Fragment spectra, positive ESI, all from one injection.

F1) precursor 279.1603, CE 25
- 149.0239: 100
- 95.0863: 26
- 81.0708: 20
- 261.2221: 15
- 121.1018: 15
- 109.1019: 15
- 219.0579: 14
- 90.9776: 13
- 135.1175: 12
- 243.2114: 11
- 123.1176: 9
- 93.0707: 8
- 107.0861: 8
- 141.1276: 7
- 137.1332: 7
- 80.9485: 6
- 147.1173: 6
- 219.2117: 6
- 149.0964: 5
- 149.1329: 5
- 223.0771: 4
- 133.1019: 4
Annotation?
Ion formula C16H23O4+; adduct and structure open. (p = 1.00). Observed at 20.2 min.
Peak assignments: m/z 81.0708 C6H9+ | m/z 93.0707 C7H9+ | m/z 95.0863 C7H11+ | m/z 107.0861 C8H11+ | m/z 109.1019 C8H13+ | m/z 121.1018 C9H13+ | m/z 123.1176 C9H15+ | m/z 133.1019 C10H13+ | m/z 135.1175 C10H15+ | m/z 137.1332 C10H17+ | m/z 141.1276 C9H17O+ | m/z 147.1173 C11H15+ | m/z 149.0239 C8H5O3+ | m/z 149.0964 C10H13O+ | m/z 149.1329 C11H17+

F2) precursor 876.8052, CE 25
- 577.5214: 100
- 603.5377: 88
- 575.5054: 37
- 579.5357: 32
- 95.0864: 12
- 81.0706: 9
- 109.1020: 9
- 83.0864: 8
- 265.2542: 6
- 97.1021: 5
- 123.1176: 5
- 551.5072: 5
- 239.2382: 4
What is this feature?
triacylglycerol; TG 52:2; C55H102O6; [M+NH4]+. Only the total of carbons and double bonds is known. Observed at 20.2 min.
Peak assignments: m/z 81.0706 C6H9+ | m/z 83.0864 C6H11+ | m/z 95.0864 C7H11+ | m/z 97.1021 C7H13+ | m/z 109.1020 C8H13+ | m/z 123.1176 C9H15+ | m/z 239.2382 C16H31O+ | m/z 265.2542 C18H33O+ | m/z 551.5072 C35H67O4+ | m/z 577.5214 C37H69O4+ | m/z 603.5377 C39H71O4+

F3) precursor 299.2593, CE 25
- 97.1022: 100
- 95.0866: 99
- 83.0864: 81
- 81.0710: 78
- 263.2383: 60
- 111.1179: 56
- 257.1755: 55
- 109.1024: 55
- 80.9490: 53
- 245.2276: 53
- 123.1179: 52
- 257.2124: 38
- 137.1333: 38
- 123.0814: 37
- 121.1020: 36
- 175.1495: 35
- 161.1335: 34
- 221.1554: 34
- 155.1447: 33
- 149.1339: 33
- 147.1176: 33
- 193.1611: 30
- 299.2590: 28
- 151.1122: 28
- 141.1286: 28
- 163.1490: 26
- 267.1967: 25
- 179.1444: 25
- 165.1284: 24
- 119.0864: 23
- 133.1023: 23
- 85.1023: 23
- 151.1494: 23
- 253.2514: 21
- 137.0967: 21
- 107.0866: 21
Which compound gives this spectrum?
Ion formula C18H35O3+; adduct and structure open. (p = 1.00). Observed at 20.2 min.
Peak assignments: m/z 81.0710 C6H9+ | m/z 83.0864 C6H11+ | m/z 85.1023 C6H13+ | m/z 95.0866 C7H11+ | m/z 97.1022 C7H13+ | m/z 107.0866 C8H11+ | m/z 109.1024 C8H13+ | m/z 111.1179 C8H15+ | m/z 119.0864 C9H11+ | m/z 121.1020 C9H13+ | m/z 123.0814 C8H11O+ | m/z 123.1179 C9H15+ | m/z 133.1023 C10H13+ | m/z 137.0967 C9H13O+ | m/z 137.1333 C10H17+ | m/z 141.1286 C9H17O+ | m/z 147.1176 C11H15+ | m/z 149.1339 C11H17+ | m/z 151.1122 C10H15O+ | m/z 151.1494 C11H19+ | m/z 155.1447 C10H19O+ | m/z 161.1335 C12H17+ | m/z 163.1490 C12H19+ | m/z 245.2276 C18H29+ loss of 3 H2O | m/z 257.2124 C15H29O3+ loss of C3H6 | m/z 263.2383 C18H31O+ loss of 2 H2O | m/z 299.2590 precursor

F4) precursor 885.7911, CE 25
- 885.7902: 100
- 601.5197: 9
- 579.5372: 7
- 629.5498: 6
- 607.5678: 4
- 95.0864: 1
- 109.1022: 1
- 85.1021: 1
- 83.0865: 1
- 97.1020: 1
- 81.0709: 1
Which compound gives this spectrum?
Tentative composition C55H106NaO6+. Observed at 20.2 min.
Peak assignments: m/z 81.0709 C6H9+ | m/z 83.0865 C6H11+ | m/z 85.1021 C6H13+ | m/z 95.0864 C7H11+ | m/z 97.1020 C7H13+ | m/z 109.1022 C8H13+ | m/z 601.5197 C37H70NaO4+ | m/z 607.5678 C37H76NaO4+ | m/z 885.7902 precursor

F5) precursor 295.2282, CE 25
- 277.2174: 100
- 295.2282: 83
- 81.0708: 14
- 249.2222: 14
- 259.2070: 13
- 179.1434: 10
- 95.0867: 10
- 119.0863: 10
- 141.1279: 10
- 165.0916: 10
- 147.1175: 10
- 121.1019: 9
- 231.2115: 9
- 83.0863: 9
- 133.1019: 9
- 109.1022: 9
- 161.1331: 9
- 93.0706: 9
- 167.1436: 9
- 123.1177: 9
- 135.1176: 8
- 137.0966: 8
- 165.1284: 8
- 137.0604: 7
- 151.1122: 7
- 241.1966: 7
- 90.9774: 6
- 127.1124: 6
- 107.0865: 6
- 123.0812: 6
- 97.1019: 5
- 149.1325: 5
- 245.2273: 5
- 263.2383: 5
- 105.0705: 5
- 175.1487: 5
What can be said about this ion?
Ion formula C18H31O3+; adduct and structure open. (p = 1.00). Observed at 20.2 min.
Peak assignments: m/z 81.0708 C6H9+ | m/z 83.0863 C6H11+ | m/z 93.0706 C7H9+ | m/z 95.0867 C7H11+ | m/z 97.1019 C7H13+ | m/z 105.0705 C8H9+ | m/z 107.0865 C8H11+ | m/z 109.1022 C8H13+ | m/z 119.0863 C9H11+ | m/z 121.1019 C9H13+ | m/z 123.0812 C8H11O+ | m/z 123.1177 C9H15+ | m/z 127.1124 C8H15O+ | m/z 133.1019 C10H13+ | m/z 135.1176 C10H15+ | m/z 137.0604 C8H9O2+ | m/z 137.0966 C9H13O+ | m/z 141.1279 C9H17O+ | m/z 147.1175 C11H15+ | m/z 151.1122 C10H15O+ | m/z 161.1331 C12H17+ | m/z 165.0916 C10H13O2+ | m/z 165.1284 C11H17O+ | m/z 167.1436 C11H19O+ | m/z 175.1487 C13H19+ | m/z 241.1966 C18H25+ loss of 3 H2O | m/z 259.2070 C18H27O+ loss of 2 H2O | m/z 277.2174 C18H29O2+ loss of H2O | m/z 295.2282 precursor

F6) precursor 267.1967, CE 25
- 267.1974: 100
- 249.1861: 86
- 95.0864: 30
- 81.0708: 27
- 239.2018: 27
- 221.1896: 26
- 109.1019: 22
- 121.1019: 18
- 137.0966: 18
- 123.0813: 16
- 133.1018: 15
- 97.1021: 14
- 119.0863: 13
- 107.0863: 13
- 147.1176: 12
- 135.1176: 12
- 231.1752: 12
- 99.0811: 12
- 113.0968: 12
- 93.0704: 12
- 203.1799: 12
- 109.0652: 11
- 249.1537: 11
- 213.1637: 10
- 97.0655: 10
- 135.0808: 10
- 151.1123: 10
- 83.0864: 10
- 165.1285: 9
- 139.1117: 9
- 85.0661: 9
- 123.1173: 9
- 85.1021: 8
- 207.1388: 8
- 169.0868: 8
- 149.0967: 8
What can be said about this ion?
Ion formula C16H27O3+; adduct and structure open. (p = 1.00). Observed at 20.3 min.
Peak assignments: m/z 81.0708 C6H9+ | m/z 83.0864 C6H11+ | m/z 85.0661 C5H9O+ | m/z 85.1021 C6H13+ | m/z 93.0704 C7H9+ | m/z 95.0864 C7H11+ | m/z 97.0655 C6H9O+ | m/z 97.1021 C7H13+ | m/z 99.0811 C6H11O+ | m/z 107.0863 C8H11+ | m/z 109.0652 C7H9O+ | m/z 109.1019 C8H13+ | m/z 113.0968 C7H13O+ | m/z 119.0863 C9H11+ | m/z 121.1019 C9H13+ | m/z 123.0813 C8H11O+ | m/z 123.1173 C9H15+ | m/z 133.1018 C10H13+ | m/z 135.0808 C9H11O+ | m/z 135.1176 C10H15+ | m/z 137.0966 C9H13O+ | m/z 147.1176 C11H15+ | m/z 149.0967 C10H13O+ | m/z 151.1123 C10H15O+ | m/z 165.1285 C11H17O+ | m/z 169.0868 C9H13O3+ loss of C7H14 | m/z 207.1388 C13H19O2+ loss of C3H8O | m/z 239.2018 C15H27O2+ loss of CO | m/z 249.1861 C16H25O2+ loss of H2O | m/z 267.1974 precursor

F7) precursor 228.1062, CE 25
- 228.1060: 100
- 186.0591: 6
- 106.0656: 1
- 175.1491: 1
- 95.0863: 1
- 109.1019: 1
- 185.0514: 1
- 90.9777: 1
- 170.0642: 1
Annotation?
Formula C11H17NO2S ([M+H]+), rings plus double bonds: 4. No structure assigned. Observed at 20.3 min.
Peak assignments: m/z 95.0863 C7H11+ | m/z 106.0656 C7H8N+ | m/z 109.1019 C8H13+ | m/z 170.0642 C8H12NOS+ loss of C3H6O | m/z 186.0591 C8H12NO2S+ loss of C3H6 | m/z 228.1060 precursor

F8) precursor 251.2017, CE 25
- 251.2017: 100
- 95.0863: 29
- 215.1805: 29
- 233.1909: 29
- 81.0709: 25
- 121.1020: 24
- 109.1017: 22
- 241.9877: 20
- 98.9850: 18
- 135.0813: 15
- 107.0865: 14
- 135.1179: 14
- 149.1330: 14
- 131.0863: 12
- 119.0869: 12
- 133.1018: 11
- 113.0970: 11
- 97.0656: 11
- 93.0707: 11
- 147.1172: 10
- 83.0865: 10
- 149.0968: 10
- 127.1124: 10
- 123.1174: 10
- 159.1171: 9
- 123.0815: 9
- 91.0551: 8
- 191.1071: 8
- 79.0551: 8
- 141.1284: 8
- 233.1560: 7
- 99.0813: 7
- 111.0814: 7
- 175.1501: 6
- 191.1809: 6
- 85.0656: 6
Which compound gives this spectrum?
Ion formula C16H27O2+; adduct and structure open. (p = 1.00). Observed at 20.3 min.
Peak assignments: m/z 79.0551 C6H7+ | m/z 81.0709 C6H9+ | m/z 83.0865 C6H11+ | m/z 85.0656 C5H9O+ | m/z 91.0551 C7H7+ | m/z 93.0707 C7H9+ | m/z 95.0863 C7H11+ | m/z 97.0656 C6H9O+ | m/z 99.0813 C6H11O+ | m/z 107.0865 C8H11+ | m/z 109.1017 C8H13+ | m/z 111.0814 C7H11O+ | m/z 113.0970 C7H13O+ | m/z 119.0869 C9H11+ | m/z 121.1020 C9H13+ | m/z 123.0815 C8H11O+ | m/z 123.1174 C9H15+ | m/z 127.1124 C8H15O+ | m/z 131.0863 C10H11+ | m/z 133.1018 C10H13+ | m/z 135.0813 C9H11O+ | m/z 135.1179 C10H15+ | m/z 141.1284 C9H17O+ | m/z 147.1172 C11H15+ | m/z 149.0968 C10H13O+ | m/z 149.1330 C11H17+ | m/z 175.1501 C13H19+ loss of C3H8O2 | m/z 191.1809 C14H23+ loss of C2H4O2 | m/z 215.1805 C16H23+ loss of 2 H2O | m/z 233.1909 C16H25O+ loss of H2O | m/z 251.2017 precursor

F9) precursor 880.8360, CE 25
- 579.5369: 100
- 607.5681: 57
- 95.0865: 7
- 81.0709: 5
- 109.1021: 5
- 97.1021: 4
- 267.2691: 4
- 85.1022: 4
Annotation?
Lipid: TG 52:0 (C55H106O6, [M+NH4]+). Observed at 20.3 min.
Peak assignments: m/z 81.0709 C6H9+ | m/z 85.1022 C6H13+ | m/z 95.0865 C7H11+ | m/z 97.1021 C7H13+ | m/z 109.1021 C8H13+

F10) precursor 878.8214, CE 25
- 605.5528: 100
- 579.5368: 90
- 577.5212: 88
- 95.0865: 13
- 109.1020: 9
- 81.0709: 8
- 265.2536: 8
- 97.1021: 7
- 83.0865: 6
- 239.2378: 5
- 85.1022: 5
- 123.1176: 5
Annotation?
triacylglycerol; TG 52:1; C55H104O6; [M+NH4]+. Only the total of carbons and double bonds is known. Observed at 20.3 min.
Peak assignments: m/z 81.0709 C6H9+ | m/z 83.0865 C6H11+ | m/z 85.1022 C6H13+ | m/z 95.0865 C7H11+ | m/z 97.1021 C7H13+ | m/z 109.1020 C8H13+ | m/z 123.1176 C9H15+ | m/z 605.5528 C39H73O4+

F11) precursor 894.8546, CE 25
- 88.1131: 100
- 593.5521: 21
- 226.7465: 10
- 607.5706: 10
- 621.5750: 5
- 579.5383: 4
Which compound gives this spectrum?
Ion formula C56H112NO6+; adduct and structure open. Class: Glycerolipids. (p = 0.99). Observed at 20.3 min.
Peak assignments: m/z 579.5383 C37H71O4+ | m/z 607.5706 C39H75O4+

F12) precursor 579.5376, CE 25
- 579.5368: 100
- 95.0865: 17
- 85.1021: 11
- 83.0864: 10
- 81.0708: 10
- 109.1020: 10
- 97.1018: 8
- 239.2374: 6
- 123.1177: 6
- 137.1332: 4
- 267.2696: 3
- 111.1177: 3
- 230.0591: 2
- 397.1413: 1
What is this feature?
Ion formula C37H71O4+; adduct and structure open. (p = 0.99). Observed at 20.3 min.
Peak assignments: m/z 81.0708 C6H9+ | m/z 83.0864 C6H11+ | m/z 85.1021 C6H13+ | m/z 95.0865 C7H11+ | m/z 97.1018 C7H13+ | m/z 109.1020 C8H13+ | m/z 111.1177 C8H15+ | m/z 123.1177 C9H15+ | m/z 137.1332 C10H17+ | m/z 267.2696 C18H35O+ | m/z 579.5368 precursor

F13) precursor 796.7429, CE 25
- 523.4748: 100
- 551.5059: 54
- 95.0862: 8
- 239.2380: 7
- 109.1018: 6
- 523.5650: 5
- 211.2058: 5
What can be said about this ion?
triacylglycerol; TG 46:0; C49H94O6; [M+NH4]+. Sum composition; the individual chains are not resolved. Observed at 20.3 min.
Peak assignments: m/z 95.0862 C7H11+ | m/z 109.1018 C8H13+ | m/z 239.2380 C16H31O+ | m/z 523.4748 C33H63O4+ | m/z 551.5059 C35H67O4+

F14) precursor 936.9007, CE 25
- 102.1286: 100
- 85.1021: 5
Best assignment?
Ion formula C59H118NO6+; adduct and structure open. Class: Glycerolipids. (p = 0.99). Observed at 20.3 min.
Peak assignments: m/z 85.1021 C6H13+

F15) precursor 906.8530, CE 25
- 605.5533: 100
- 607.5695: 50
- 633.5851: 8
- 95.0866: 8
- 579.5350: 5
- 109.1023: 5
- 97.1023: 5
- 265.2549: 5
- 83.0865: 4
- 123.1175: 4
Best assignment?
[M+NH4]+ of TG 54:1, C57H108O6 (rule-based lipid annotation). Observed at 20.3 min.
Peak assignments: m/z 83.0865 C6H11+ | m/z 95.0866 C7H11+ | m/z 97.1023 C7H13+ | m/z 109.1023 C8H13+ | m/z 123.1175 C9H15+ | m/z 265.2549 C18H33O+ | m/z 605.5533 C39H73O4+ | m/z 607.5695 C39H75O4+ | m/z 633.5851 C41H77O4+

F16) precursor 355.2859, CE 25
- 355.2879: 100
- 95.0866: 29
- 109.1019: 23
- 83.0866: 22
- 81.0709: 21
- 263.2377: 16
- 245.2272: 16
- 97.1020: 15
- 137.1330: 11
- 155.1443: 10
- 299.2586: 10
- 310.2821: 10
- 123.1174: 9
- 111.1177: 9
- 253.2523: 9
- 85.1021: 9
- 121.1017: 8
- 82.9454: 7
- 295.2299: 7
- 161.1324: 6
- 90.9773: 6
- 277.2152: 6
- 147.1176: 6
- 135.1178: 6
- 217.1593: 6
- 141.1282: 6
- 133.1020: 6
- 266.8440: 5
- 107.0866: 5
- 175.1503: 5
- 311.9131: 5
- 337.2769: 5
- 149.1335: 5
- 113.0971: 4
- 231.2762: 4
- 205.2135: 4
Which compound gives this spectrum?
Ion formula C21H39O4+; adduct and structure open. (p = 1.00). Observed at 20.3 min.
Peak assignments: m/z 81.0709 C6H9+ | m/z 83.0866 C6H11+ | m/z 85.1021 C6H13+ | m/z 95.0866 C7H11+ | m/z 97.1020 C7H13+ | m/z 107.0866 C8H11+ | m/z 109.1019 C8H13+ | m/z 111.1177 C8H15+ | m/z 113.0971 C7H13O+ | m/z 121.1017 C9H13+ | m/z 123.1174 C9H15+ | m/z 133.1020 C10H13+ | m/z 135.1178 C10H15+ | m/z 137.1330 C10H17+ | m/z 141.1282 C9H17O+ | m/z 147.1176 C11H15+ | m/z 149.1335 C11H17+ | m/z 155.1443 C10H19O+ | m/z 175.1503 C13H19+ | m/z 295.2299 C18H31O3+ loss of C3H8O | m/z 337.2769 C21H37O3+ loss of H2O | m/z 355.2879 precursor

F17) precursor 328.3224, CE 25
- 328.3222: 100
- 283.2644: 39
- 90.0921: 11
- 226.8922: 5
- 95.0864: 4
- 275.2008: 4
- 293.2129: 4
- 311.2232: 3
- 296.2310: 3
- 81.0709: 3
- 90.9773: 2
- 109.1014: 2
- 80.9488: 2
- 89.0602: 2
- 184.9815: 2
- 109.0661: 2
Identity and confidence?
Ion formula C20H42NO2+; adduct and structure open. (p = 0.99). Observed at 20.3 min.
Peak assignments: m/z 81.0709 C6H9+ | m/z 90.0921 C4H12NO+ | m/z 95.0864 C7H11+ | m/z 109.0661 C7H9O+ | m/z 109.1014 C8H13+ | m/z 283.2644 C18H35O2+ loss of C2H7N | m/z 328.3222 precursor
Chance of each structure for C20H41NO2 [M+H]+: 2-(dimethylamino)ethyl hexadecanoate, CCCCCCCCCCCCCCCC(=O)OCCN(C)C 25% | 1-(dimethylamino)ethyl hexadecanoate, CCCCCCCCCCCCCCCC(=O)OC(C)N(C)C 7% | N-ethyl-N-(2-hydroxyethyl)hexadecanamide, CCCCCCCCCCCCCCCC(=O)N(CC)CCO 6% | other 62%

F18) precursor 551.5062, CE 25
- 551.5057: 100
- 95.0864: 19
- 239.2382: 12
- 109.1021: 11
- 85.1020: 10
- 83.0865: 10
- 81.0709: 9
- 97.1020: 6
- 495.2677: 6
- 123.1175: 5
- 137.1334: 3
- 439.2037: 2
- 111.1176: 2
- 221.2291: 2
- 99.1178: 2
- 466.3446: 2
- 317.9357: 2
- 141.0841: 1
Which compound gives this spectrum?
Ion formula C35H67O4+; adduct and structure open. Class: Glycerolipids. (p = 1.00). Observed at 20.3 min.
Peak assignments: m/z 81.0709 C6H9+ | m/z 83.0865 C6H11+ | m/z 85.1020 C6H13+ | m/z 95.0864 C7H11+ | m/z 97.1020 C7H13+ | m/z 99.1178 C7H15+ | m/z 109.1021 C8H13+ | m/z 111.1176 C8H15+ | m/z 123.1175 C9H15+ | m/z 137.1334 C10H17+ | m/z 221.2291 C16H29+ | m/z 239.2382 C16H31O+ | m/z 551.5057 precursor

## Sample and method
Source: Mus musculus
Acquired on: Thermo Q Exactive Plus Orbitrap
Study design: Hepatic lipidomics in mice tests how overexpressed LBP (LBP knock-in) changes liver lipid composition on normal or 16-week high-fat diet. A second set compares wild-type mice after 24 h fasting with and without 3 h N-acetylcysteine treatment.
Treatment: high-fat diet
Time: 16 weeks
Method: positive mode, reversed phase C18
Genotype: wild type
Material: liver
Project: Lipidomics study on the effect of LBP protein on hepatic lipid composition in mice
